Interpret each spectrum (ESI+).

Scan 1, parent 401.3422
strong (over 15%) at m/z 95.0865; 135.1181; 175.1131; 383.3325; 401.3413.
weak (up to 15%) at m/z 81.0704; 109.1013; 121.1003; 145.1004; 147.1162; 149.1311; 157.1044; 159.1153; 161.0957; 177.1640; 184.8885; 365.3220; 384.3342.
The ion is C27H45O2+. Class: Steroids and steroid derivatives. It comes off at 549 s.
Peak formulas, by exact mass: 401.3413 C27H45O2+ (precursor); 383.3325 C27H43O+ (H2O lost); 365.3220 C27H41+ (2 H2O lost); 177.1640 C13H21+; 175.1131 C12H15O+; 135.1181 C10H15+; 109.1013 C8H13+; 95.0865 C7H11+; 81.0704 C6H9+
Possible structures for C27H44O2 [M+H]+ (probability): 0.10 5alpha-Cholestane-3,6-dione, CC(C)CCCC(C)C1CCC2C3CC(=O)C4CC(=O)CCC4(C)C3CCC12C; 0.04 alfacalcidol, C=C1C(=CC=C2CCCC3(C)C2CCC3C(C)CCCC(C)C)CC(O)CC1O; 0.86 not listed

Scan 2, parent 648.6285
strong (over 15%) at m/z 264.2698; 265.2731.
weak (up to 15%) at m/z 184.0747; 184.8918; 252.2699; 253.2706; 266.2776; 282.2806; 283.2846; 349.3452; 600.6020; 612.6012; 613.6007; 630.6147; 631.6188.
Head-group and chain ions give ceramide: Cer 18:1;O2/24:1, C42H81NO3, [M+H]+. It comes off at 534 s.
Peak formulas, by exact mass: 282.2806 C18H36NO+; 264.2698 C18H34N+; 252.2699 C17H34N+

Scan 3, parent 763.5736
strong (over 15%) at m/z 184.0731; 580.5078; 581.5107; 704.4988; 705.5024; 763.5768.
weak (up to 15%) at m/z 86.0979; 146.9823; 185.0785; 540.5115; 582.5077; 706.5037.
C42H81N2NaO6P+; most likely C42H81N2O6P as [M+Na]+. No structure assigned. It comes off at 492 s.
Peak formulas, by exact mass: 763.5768 C42H81N2NaO6P+ (precursor); 704.4988 C39H72NNaO6P+ (C3H9N lost); 540.5115 C35H67NNaO+; 146.9823 C2H5NaO4P+

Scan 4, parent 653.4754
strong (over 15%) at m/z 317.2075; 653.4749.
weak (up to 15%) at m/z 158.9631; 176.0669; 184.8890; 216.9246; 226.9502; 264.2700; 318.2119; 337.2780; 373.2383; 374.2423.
Unassigned. It comes off at 609 s.

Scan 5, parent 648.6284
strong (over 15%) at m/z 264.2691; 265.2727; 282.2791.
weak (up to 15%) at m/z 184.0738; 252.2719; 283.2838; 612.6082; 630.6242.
Fragments are those of a ceramide. Mass fits Cer 18:1;O2/24:1, C42H81NO3, as [M+H]+. It comes off at 504 s.
Peak formulas, by exact mass: 630.6242 C42H80NO2+ (H2O lost); 282.2791 C18H36NO+; 264.2691 C18H34N+

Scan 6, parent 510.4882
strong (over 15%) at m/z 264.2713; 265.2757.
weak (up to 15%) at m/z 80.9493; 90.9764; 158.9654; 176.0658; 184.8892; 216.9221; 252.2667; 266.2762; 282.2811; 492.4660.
Head-group and chain ions give ceramide: Cer 18:1;O2/14:0, C32H63NO3, [M+H]+. Double-bond positions are not determined. It comes off at 624 s.
Peak formulas, by exact mass: 282.2811 C18H36NO+; 264.2713 C18H34N+

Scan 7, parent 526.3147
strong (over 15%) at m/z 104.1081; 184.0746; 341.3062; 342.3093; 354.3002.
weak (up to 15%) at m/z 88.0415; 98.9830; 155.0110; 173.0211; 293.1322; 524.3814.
Lipid LPS 18:0 (C24H48NO9P, [M+H]+); chains and positions are not fixed. It comes off at 472 s.
Peak formulas, by exact mass: 354.3002 C21H40NO3+; 341.3062 C21H41O3+; 184.0746 C5H15NO4P+; 173.0211 C3H10O6P+; 155.0110 C3H8O5P+; 104.1081 C5H14NO+

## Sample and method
Species: Kyphosus
MS platform: maXis
Method: polar C18, ESI positive, DDA, maXis HD
Material: gut digesta
Gut section: pyloric caeca
Extract: 50% MeOH/H2O
Project: Fishgut Samples from Kona June 2019
